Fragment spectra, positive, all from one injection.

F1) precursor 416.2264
123.1165 24 C9H15+
145.0491 4
162.0757 6 C6H12NO4+
202.1068 100 C9H16NO4+
216.1225 32 C10H18NO4+
228.1223 4 C11H18NO4+ (loss of C9H16O4)
416.2267 59 precursor
What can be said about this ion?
Ion C20H34NO8+, likely [M+H]+ of C20H33NO8; structure open. Confidence 0.93. Retention time: 3.9 min.
Possible structures for C20H33NO8 [M+H]+ (probability): COC(=O)CCC(=O)OC1CC(C)(C)N(CCOC(=O)CCC(=O)O)C(C)(C)C1 (in silico): 21% | not listed: 79%

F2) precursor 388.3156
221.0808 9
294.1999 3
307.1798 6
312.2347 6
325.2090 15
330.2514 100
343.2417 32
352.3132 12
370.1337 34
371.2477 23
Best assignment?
Unknown. Retention time: 4.4 min.

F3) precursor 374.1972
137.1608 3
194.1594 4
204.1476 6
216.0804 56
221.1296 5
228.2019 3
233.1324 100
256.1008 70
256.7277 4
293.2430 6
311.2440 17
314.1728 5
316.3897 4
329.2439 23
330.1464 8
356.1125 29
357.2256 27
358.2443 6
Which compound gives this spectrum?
No confident match or formula. Retention time: 4.8 min.

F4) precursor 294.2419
107.0853 9 C8H11+ (loss of C10H21NO2)
121.1009 9 C9H13+ (loss of C9H19NO2)
133.1010 9 C10H13+ (loss of C8H19NO2)
135.1163 10 C10H15+ (loss of C8H17NO2)
147.1165 9 C11H15+ (loss of C7H17NO2)
149.1321 9 C11H17+ (loss of C7H15NO2)
151.1113 9 C10H15O+ (loss of C8H17NO)
161.1322 9 C12H17+ (loss of C6H15NO2)
165.1271 8 C11H17O+ (loss of C7H15NO)
170.1170 11 C9H16NO2+ (loss of C9H16)
175.1478 8 C13H19+ (loss of C5H13NO2)
179.1428 8 C12H19O+ (loss of C6H13NO)
231.2102 12 C17H27+ (loss of CH5NO2)
241.1943 10 C18H25+ (loss of 2 H2O + NH3)
249.2205 8 C17H29O+ (loss of CH3NO)
259.2050 22 C18H27O+ (loss of H2O + NH3)
276.1337 24
277.2155 100 C18H29O2+ (loss of NH3)
What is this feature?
Ion formula C18H32NO2+; adduct and structure open. Confidence 0.98. Retention time: 5.4 min.

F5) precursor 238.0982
125.0152 22 C7H6Cl+ chlorobenzyl
152.0261 4 C8H7ClN+ (loss of C5H10O)
163.0309 3 C10H8Cl+ (loss of C3H9NO)
179.0621 27 C11H12Cl+ (loss of C2H5NO)
189.0466 3 C12H10Cl+ (loss of CH7NO)
207.0570 45 C12H12ClO+ (loss of CH5N)
220.0886 42 C13H15ClN+ (loss of H2O)
238.0993 100 precursor
Which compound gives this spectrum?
Putatively Ketamine (C13H16ClNO, [M+H]+): CNC1(c2ccccc2Cl)CCCCC1=O. Compound class: Benzene and substituted derivatives. Retention time: 6.4 min.

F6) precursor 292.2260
95.0854 3 C7H11+ (loss of C11H19NO2)
133.1008 3 C10H13+ (loss of C8H17NO2)
137.0955 4 C9H13O+ (loss of C9H17NO)
145.1007 3 C11H13+ (loss of C7H17NO2)
149.0957 4 C10H13O+ (loss of C8H17NO)
151.1113 8 C10H15O+ (loss of C8H15NO)
159.1164 5 C12H15+ (loss of C6H15NO2)
163.1112 10 C11H15O+ (loss of C7H15NO)
165.1272 6 C11H17O+ (loss of C7H13NO)
177.1269 9 C12H17O+ (loss of C6H13NO)
191.1426 3 C13H19O+ (loss of C5H11NO)
229.1946 4 C17H25+ (loss of CH5NO2)
235.0803 3
247.2048 8 C17H27O+ (loss of CH3NO)
257.1890 12 C18H25O+ (loss of H2O + NH3)
274.2154 4 C18H28NO+ (loss of H2O)
275.1996 64 C18H27O2+ (loss of NH3)
292.2260 100 precursor
Which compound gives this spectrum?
Ion formula C18H30NO2+; adduct and structure open. Confidence 1.00. Retention time: 7.1 min.

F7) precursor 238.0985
125.0150 21 C7H6Cl+ chlorobenzyl
152.0258 4 C8H7ClN+ (loss of C5H10O)
163.0306 3 C10H8Cl+ (loss of C3H9NO)
179.0618 25 C11H12Cl+ (loss of C2H5NO)
189.0461 3 C12H10Cl+ (loss of CH7NO)
207.0566 43 C12H12ClO+ (loss of CH5N)
220.0881 44 C13H15ClN+ (loss of H2O)
238.0988 100 precursor
Best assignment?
[M+H]+, C13H16ClNO, CNC1(c2ccccc2Cl)CCCCC1=O, Ketamine [level 2]. (Benzenoids > Benzene and substituted derivatives). Retention time: 7.4 min.

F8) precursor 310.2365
167.1061 5 C10H15O2+ (loss of C8H17NO)
177.1269 4
247.2047 7 C17H27O+ (loss of CH5NO2)
257.1893 5 C18H25O+ (loss of 2 H2O + NH3)
263.1195 6
265.2161 4
275.1997 39 C18H27O2+ (loss of H2O + NH3)
280.1462 9
292.2262 13 C18H30NO2+ (loss of H2O)
293.2102 100 C18H29O3+ (loss of NH3)
310.2362 36 precursor
Identity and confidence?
Ion formula C18H32NO3+; adduct and structure open. Confidence 0.99. Retention time: 7.7 min.

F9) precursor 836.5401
91.0537 13 C7H7+
93.0695 8 C7H9+
95.0855 18 C7H11+
105.0698 10 C8H9+
117.0696 9 C9H9+
119.0854 13 C9H11+
123.1171 6 C9H15+
131.0852 12 C10H11+
157.1002 7 C12H13+
173.1328 7 C13H17+
207.9971 20
341.3042 37 C21H41O3+
354.3016 8
605.5334 7 C35H73O7+
651.5334 100
738.5611 9
749.4958 43
836.5375 8 precursor
What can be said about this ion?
PS 40:6, C46H78NO10P, [M+H]+; phosphatidylserine by its class-specific fragments. Only the total of carbons and double bonds is known. Retention time: 8.5 min.

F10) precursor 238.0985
125.0150 46 C7H6Cl+ chlorobenzyl
152.0259 7 C8H7ClN+ (loss of C5H10O)
163.0306 7 C10H8Cl+ (loss of C3H9NO)
179.0618 52 C11H12Cl+ (loss of C2H5NO)
189.0462 7 C12H10Cl+ (loss of CH7NO)
207.0567 68 C12H12ClO+ (loss of CH5N)
220.0882 74 C13H15ClN+ (loss of H2O)
238.0989 100 precursor
What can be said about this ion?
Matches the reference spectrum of Ketamine. Formula C13H16ClNO, ion [M+H]+, structure CNC1(c2ccccc2Cl)CCCCC1=O. Belongs to Benzenoids / Benzene and substituted derivatives. Retention time: 8.6 min.

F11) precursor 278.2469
95.0853 6 C7H11+ (loss of C11H21NO)
109.1009 7 C8H13+ (loss of C10H19NO)
121.1008 3 C9H13+ (loss of C9H19NO)
123.1165 7 C9H15+ (loss of C9H17NO)
135.1166 5 C10H15+ (loss of C8H17NO)
137.1320 6 C10H17+ (loss of C8H15NO)
149.1320 6 C11H17+ (loss of C7H15NO)
151.1476 3 C11H19+ (loss of C7H13NO)
161.1319 3 C12H17+ (loss of C6H15NO)
163.1477 8 C12H19+ (loss of C6H13NO)
173.1318 3
177.1633 6 C13H21+ (loss of C5H11NO)
187.1479 3
233.2259 4 C17H29+ (loss of CH3NO)
243.2103 25 C18H27+ (loss of H2O + NH3)
250.2242 3
261.2208 57 C18H29O+ (loss of NH3)
278.2477 100 precursor
Annotation?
Ion formula C18H32NO+; adduct and structure open. Confidence 0.98. Retention time: 8.6 min.

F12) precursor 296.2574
95.0854 26 C7H11+
107.0854 8 C8H11+ (loss of C10H23NO2)
109.1010 21 C8H13+ (loss of C10H21NO2)
121.1010 17 C9H13+ (loss of C9H21NO2)
123.1166 13 C9H15+ (loss of C9H19NO2)
127.1115 7 C8H15O+ (loss of C10H19NO)
135.1166 17 C10H15+ (loss of C8H19NO2)
137.1322 7 C10H17+ (loss of C8H17NO2)
141.1271 7 C9H17O+ (loss of C9H17NO)
147.1166 11 C11H15+ (loss of C7H19NO2)
149.1322 10 C11H17+ (loss of C7H17NO2)
153.1271 12 C10H17O+ (loss of C8H17NO)
233.2259 15 C17H29+ (loss of CH5NO2)
243.2104 16 C18H27+ (loss of 2 H2O + NH3)
251.2366 10 C17H31O+ (loss of CH3NO)
261.2208 31 C18H29O+ (loss of H2O + NH3)
279.2315 100 C18H31O2+ (loss of NH3)
296.2578 22 precursor
What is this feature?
Ion formula C18H34NO2+; adduct and structure open. Confidence 1.00. Retention time: 8.7 min.

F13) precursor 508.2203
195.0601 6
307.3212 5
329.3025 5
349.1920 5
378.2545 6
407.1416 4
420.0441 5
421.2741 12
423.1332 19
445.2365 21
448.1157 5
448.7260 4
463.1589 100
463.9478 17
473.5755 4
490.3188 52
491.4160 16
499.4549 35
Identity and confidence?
Not annotated. Retention time: 9.6 min.

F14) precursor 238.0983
125.0150 45 C7H6Cl+ chlorobenzyl
152.0259 7 C8H7ClN+ (loss of C5H10O)
163.0306 7 C10H8Cl+ (loss of C3H9NO)
179.0618 51 C11H12Cl+ (loss of C2H5NO)
189.0461 6 C12H10Cl+ (loss of CH7NO)
207.0567 68 C12H12ClO+ (loss of CH5N)
220.0882 74 C13H15ClN+ (loss of H2O)
238.0989 100 precursor
Best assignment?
Putatively Ketamine (C13H16ClNO, [M+H]+): CNC1(c2ccccc2Cl)CCCCC1=O Isomers are not excluded. Compound class: Benzenoids / Benzene and substituted derivatives. Retention time: 9.7 min.

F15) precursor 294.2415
133.1008 4
135.1165 3
179.1427 5 C12H19O+ (loss of C6H13NO)
231.2102 7 C17H27+ (loss of CH5NO2)
241.1945 5 C18H25+ (loss of 2 H2O + NH3)
249.2206 6 C17H29O+ (loss of CH3NO)
259.2052 15 C18H27O+ (loss of H2O + NH3)
276.2319 4
277.2157 100 C18H29O2+ (loss of NH3)
294.2418 42 precursor
Identity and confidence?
Ion formula C18H32NO2+; adduct and structure open. Confidence 1.00. Retention time: 9.8 min.

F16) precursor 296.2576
95.0854 13 C7H11+
107.0853 5 C8H11+ (loss of C10H23NO2)
109.1010 11 C8H13+ (loss of C10H21NO2)
121.1010 13 C9H13+ (loss of C9H21NO2)
123.1166 9 C9H15+ (loss of C9H19NO2)
135.1166 12 C10H15+ (loss of C8H19NO2)
137.1322 6 C10H17+ (loss of C8H17NO2)
141.1270 8 C9H17O+ (loss of C9H17NO)
147.1165 5 C11H15+ (loss of C7H19NO2)
149.1322 7 C11H17+ (loss of C7H17NO2)
153.1271 9 C10H17O+ (loss of C8H17NO)
233.2258 19 C17H29+ (loss of CH5NO2)
243.2103 14 C18H27+ (loss of 2 H2O + NH3)
251.2364 8 C17H31O+ (loss of CH3NO)
261.2208 34 C18H29O+ (loss of H2O + NH3)
278.2475 4 C18H32NO+ (loss of H2O)
279.2313 100 C18H31O2+ (loss of NH3)
296.2578 34 precursor
Annotation?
Ion formula C18H34NO2+; adduct and structure open. Confidence 0.98. Retention time: 9.9 min.

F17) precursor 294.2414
93.0698 10 C7H9+
95.0854 13 C7H11+ (loss of C11H21NO2)
99.0803 28 C6H11O+ (loss of C12H21NO)
107.0854 11 C8H11+ (loss of C10H21NO2)
121.1010 18 C9H13+ (loss of C9H19NO2)
133.1009 9 C10H13+ (loss of C8H19NO2)
135.1166 26 C10H15+ (loss of C8H17NO2)
145.1009 12 C11H13+ (loss of C7H19NO2)
149.1322 10 C11H17+ (loss of C7H15NO2)
151.1115 27 C10H15O+ (loss of C8H17NO)
161.1321 39 C12H17+ (loss of C6H15NO2)
163.1114 17 C11H15O+ (loss of C7H17NO)
179.1427 100 C12H19O+ (loss of C6H13NO)
196.1691 43 C12H22NO+ (loss of C6H10O)
241.1945 15 C18H25+ (loss of 2 H2O + NH3)
259.2052 30 C18H27O+ (loss of H2O + NH3)
277.2158 77 C18H29O2+ (loss of NH3)
294.2422 33 precursor
Best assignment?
Ion formula C18H32NO2+; adduct and structure open. Confidence 0.99. Retention time: 10.8 min.

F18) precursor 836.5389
91.0540 8 C7H7+
93.0697 15 C7H9+
95.0853 17 C7H11+
105.0692 11 C8H9+
109.1006 13 C8H13+
117.0698 12 C9H9+
119.0855 13 C9H11+
131.0853 17 C10H11+
143.0848 8 C11H11+
145.1004 14 C11H13+
159.1174 10 C12H15+
207.9978 16
341.3026 33
354.2992 15 C21H40NO3+
385.2753 9
651.5322 100
738.5534 10
749.4973 18
What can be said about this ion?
Fragments are those of a phosphatidylserine. Mass fits PS 40:6, C46H78NO10P, as [M+H]+. Sum composition; the individual chains are not resolved. Retention time: 10.8 min.

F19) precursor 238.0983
116.9678 3
125.0150 47 C7H6Cl+ chlorobenzyl
152.0258 7 C8H7ClN+ (loss of C5H10O)
163.0306 7 C10H8Cl+ (loss of C3H9NO)
179.0618 53 C11H12Cl+ (loss of C2H5NO)
189.0462 7 C12H10Cl+ (loss of CH7NO)
196.0391 2
207.0566 67 C12H12ClO+ (loss of CH5N)
220.0881 75 C13H15ClN+ (loss of H2O)
238.0988 100 precursor
What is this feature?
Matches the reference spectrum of Ketamine. Formula C13H16ClNO, ion [M+H]+, structure CNC1(c2ccccc2Cl)CCCCC1=O. Belongs to Benzenoids / Benzene and substituted derivatives. Retention time: 10.8 min.

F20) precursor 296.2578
95.0854 13 C7H11+
109.1010 14 C8H13+ (loss of C10H21NO2)
121.1009 11 C9H13+ (loss of C9H21NO2)
123.1166 10 C9H15+ (loss of C9H19NO2)
135.1165 10 C10H15+ (loss of C8H19NO2)
137.1320 5 C10H17+ (loss of C8H17NO2)
147.1165 5 C11H15+ (loss of C7H19NO2)
149.1321 5 C11H17+ (loss of C7H17NO2)
161.1320 6 C12H17+ (loss of C6H17NO2)
163.1475 4 C12H19+ (loss of C6H15NO2)
175.1477 7
189.1633 3
233.2261 6 C17H29+ (loss of CH5NO2)
237.1846 6 C15H25O2+ (loss of C3H9N)
243.2106 17 C18H27+ (loss of 2 H2O + NH3)
261.2211 32 C18H29O+ (loss of H2O + NH3)
279.2314 100 C18H31O2+ (loss of NH3)
296.2585 30 precursor
What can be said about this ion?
Ion formula C18H34NO2+; adduct and structure open. Class: Fatty Acyls. Confidence 1.00. Retention time: 10.9 min.

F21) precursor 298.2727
93.0698 19 C7H9+
95.0853 97 C7H11+
97.1009 70 C7H13+
107.0853 33 C8H11+ (loss of C10H25NO2)
109.1009 100 C8H13+ (loss of C10H23NO2)
111.1165 28 C8H15+ (loss of C10H21NO2)
121.1006 52 C9H13+ (loss of C9H23NO2)
123.1165 53 C9H15+ (loss of C9H21NO2)
133.1012 27 C10H13+ (loss of C8H23NO2)
135.1165 43 C10H15+ (loss of C8H21NO2)
137.1314 20 C10H17+ (loss of C8H19NO2)
147.1162 28 C11H15+ (loss of C7H21NO2)
149.1320 33 C11H17+ (loss of C7H19NO2)
161.1322 25 C12H17+ (loss of C6H19NO2)
175.1469 19
245.2269 27 C18H29+ (loss of 2 H2O + NH3)
263.2379 39
298.2730 19 precursor
Annotation?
Ion formula C18H36NO2+; adduct and structure open. Confidence 1.00. Retention time: 11.0 min.

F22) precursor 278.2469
95.0854 9 C7H11+ (loss of C11H21NO)
109.1010 9 C8H13+ (loss of C10H19NO)
121.1010 5 C9H13+ (loss of C9H19NO)
123.1166 8 C9H15+ (loss of C9H17NO)
135.1165 5 C10H15+ (loss of C8H17NO)
137.1321 7 C10H17+ (loss of C8H15NO)
149.1321 8 C11H17+ (loss of C7H15NO)
151.1479 5 C11H19+ (loss of C7H13NO)
159.1165 3
161.1321 4 C12H17+ (loss of C6H15NO)
163.1477 10 C12H19+ (loss of C6H13NO)
173.1321 6
177.1633 8 C13H21+ (loss of C5H11NO)
187.1476 5
233.2257 4 C17H29+ (loss of CH3NO)
243.2103 29 C18H27+ (loss of H2O + NH3)
261.2207 66 C18H29O+ (loss of NH3)
278.2470 100 precursor
Which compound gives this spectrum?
Ion formula C18H32NO+; adduct and structure open. Confidence 0.98. Retention time: 11.4 min.

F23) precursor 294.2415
93.0697 9 C7H9+
107.0853 17 C8H11+ (loss of C10H21NO2)
125.0958 11 C8H13O+ (loss of C10H19NO)
135.0800 9 C9H11O+ (loss of C9H21NO)
135.1165 10 C10H15+ (loss of C8H17NO2)
142.1223 9 C8H16NO+ (loss of C10H16O)
147.1165 10 C11H15+ (loss of C7H17NO2)
149.1322 10 C11H17+ (loss of C7H15NO2)
151.1114 25 C10H15O+ (loss of C8H17NO)
152.1066 16 C9H14NO+ (loss of C9H18O)
153.0906 13 C9H13O2+ (loss of C9H19N)
161.1320 17 C12H17+ (loss of C6H15NO2)
170.1172 48 C9H16NO2+ (loss of C9H16)
231.2101 9 C17H27+ (loss of CH5NO2)
241.1945 12 C18H25+ (loss of 2 H2O + NH3)
259.2050 17 C18H27O+ (loss of H2O + NH3)
277.2156 100 C18H29O2+ (loss of NH3)
294.2420 15 precursor
What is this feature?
Ion formula C18H32NO2+; adduct and structure open. Class: Fatty Acyls. Confidence 0.98. Retention time: 11.9 min.

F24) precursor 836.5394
91.0541 9 C7H7+
93.0699 13 C7H9+
95.0855 19 C7H11+
105.0696 9 C8H9+
107.0855 10 C8H11+
109.1007 13 C8H13+
119.0850 11 C9H11+
131.0854 16 C10H11+
133.1007 12 C10H13+
157.1008 8 C12H13+
159.1165 10 C12H15+
207.9975 21
311.2367 8 C22H31O+
341.3033 45 C21H41O3+
385.2748 11 C25H37O3+
651.5341 100
738.5569 7
749.4940 31
Annotation?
phosphatidylserine; PS 40:6; C46H78NO10P; [M+H]+. Sum composition; the individual chains are not resolved. Retention time: 11.9 min.

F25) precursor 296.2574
95.0855 29 C7H11+
99.0804 10 C6H11O+ (loss of C12H23NO)
109.1011 24 C8H13+ (loss of C10H21NO2)
113.0959 11 C7H13O+ (loss of C11H21NO)
121.1010 11 C9H13+ (loss of C9H21NO2)
123.1167 14 C9H15+ (loss of C9H19NO2)
127.1115 9 C8H15O+ (loss of C10H19NO)
133.1010 11 C10H13+ (loss of C8H21NO2)
135.1166 13 C10H15+ (loss of C8H19NO2)
147.1166 29 C11H15+ (loss of C7H19NO2)
149.1322 10 C11H17+ (loss of C7H17NO2)
153.1271 9 C10H17O+ (loss of C8H17NO)
165.1271 9 C11H17O+ (loss of C7H17NO)
181.1583 9 C12H21O+ (loss of C6H13NO)
243.2105 19 C18H27+ (loss of 2 H2O + NH3)
261.2210 27 C18H29O+ (loss of H2O + NH3)
279.2314 100 C18H31O2+ (loss of NH3)
296.2581 14 precursor
Which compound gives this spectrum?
Ion formula C18H34NO2+; adduct and structure open. Confidence 1.00. Retention time: 12.0 min.

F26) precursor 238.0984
116.9678 2
125.0150 20 C7H6Cl+ chlorobenzyl
152.0258 4 C8H7ClN+ (loss of C5H10O)
163.0306 2 C10H8Cl+ (loss of C3H9NO)
179.0618 25 C11H12Cl+ (loss of C2H5NO)
189.0461 2 C12H10Cl+ (loss of CH7NO)
195.0356 1
196.0391 3
207.0567 42 C12H12ClO+ (loss of CH5N)
220.0882 43 C13H15ClN+ (loss of H2O)
238.0989 100 precursor
What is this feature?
[M+H]+, C13H16ClNO, Clc1ccccc1C1(NC)CCCCC1=O, Ketamine [level 2]. (Benzenoids > Benzene and substituted derivatives). Retention time: 12.1 min.

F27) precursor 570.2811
91.0541 9 C7H7+
93.0697 12 C7H9+
95.0854 8 C7H11+
98.9841 5 H4O4P+
105.0697 9 C8H9+
106.0497 27 C3H8NO3+
107.0853 9 C8H11+
117.0696 6 C9H9+
119.0853 11 C9H11+
121.1009 7 C9H13+
131.0852 10 C10H11+
133.1009 10 C10H13+
145.1007 7 C11H13+
147.1164 5 C11H15+
159.1163 6 C12H15+
173.0205 7 C3H10O6P+
173.1320 4 C13H17+
385.2729 100 C25H37O3+ (loss of C3H8NO6P)
What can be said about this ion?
C28H44NO9P, seen as [M+H]+: LPS 22:6. Double-bond position and branching are not determined. Class: lysophosphatidylserine. Retention time: 12.2 min.

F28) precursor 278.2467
95.0854 7 C7H11+ (loss of C11H21NO)
109.1009 7 C8H13+ (loss of C10H19NO)
114.0909 3 C6H12NO+ (loss of C12H20)
121.1009 3 C9H13+ (loss of C9H19NO)
123.1164 6 C9H15+ (loss of C9H17NO)
135.1165 5 C10H15+ (loss of C8H17NO)
137.1320 7 C10H17+ (loss of C8H15NO)
147.1163 3 C11H15+ (loss of C7H17NO)
149.1320 8 C11H17+ (loss of C7H15NO)
151.1478 5 C11H19+ (loss of C7H13NO)
163.1477 8 C12H19+ (loss of C6H13NO)
173.1321 3
177.1633 6 C13H21+ (loss of C5H11NO)
187.1474 3
233.2254 5 C17H29+ (loss of CH3NO)
243.2102 22 C18H27+ (loss of H2O + NH3)
261.2206 57 C18H29O+ (loss of NH3)
278.2469 100 precursor
What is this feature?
Ion formula C18H32NO+; adduct and structure open. Confidence 0.98. Retention time: 12.9 min.

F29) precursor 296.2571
93.0698 7 C7H9+
95.0854 18 C7H11+
107.0854 11 C8H11+ (loss of C10H23NO2)
109.1010 18 C8H13+ (loss of C10H21NO2)
121.1010 20 C9H13+ (loss of C9H21NO2)
123.1166 15 C9H15+ (loss of C9H19NO2)
135.1166 22 C10H15+ (loss of C8H19NO2)
137.1321 8 C10H17+ (loss of C8H17NO2)
141.1271 20 C9H17O+ (loss of C9H17NO)
149.1322 8 C11H17+ (loss of C7H17NO2)
153.1271 39 C10H17O+ (loss of C8H17NO)
183.1375 7 C11H19O2+ (loss of C7H15N)
233.2258 16 C17H29+ (loss of CH5NO2)
243.2103 17 C18H27+ (loss of 2 H2O + NH3)
251.2363 15 C17H31O+ (loss of CH3NO)
261.2207 36 C18H29O+ (loss of H2O + NH3)
279.2311 100 C18H31O2+ (loss of NH3)
296.2578 19 precursor
Annotation?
Ion formula probably C18H34NO2+. Confidence 0.86. Retention time: 13.0 min.

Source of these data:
Species: Mus musculus
Mass spectrometer: LTQ Orbitrap Velos
Preparation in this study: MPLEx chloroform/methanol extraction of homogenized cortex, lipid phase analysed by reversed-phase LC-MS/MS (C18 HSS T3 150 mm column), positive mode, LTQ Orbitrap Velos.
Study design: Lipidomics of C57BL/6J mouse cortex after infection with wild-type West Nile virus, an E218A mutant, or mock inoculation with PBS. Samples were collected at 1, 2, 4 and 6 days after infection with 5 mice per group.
This injection: material: brain cortex; treatment: mock (PBS); time: 4 days; method: LC-MS/MS lipidomics, positive mode, C18 150 mm; extract: MPLEx chloroform/methanol, lipid phase; strain: C57BL/6J
Project: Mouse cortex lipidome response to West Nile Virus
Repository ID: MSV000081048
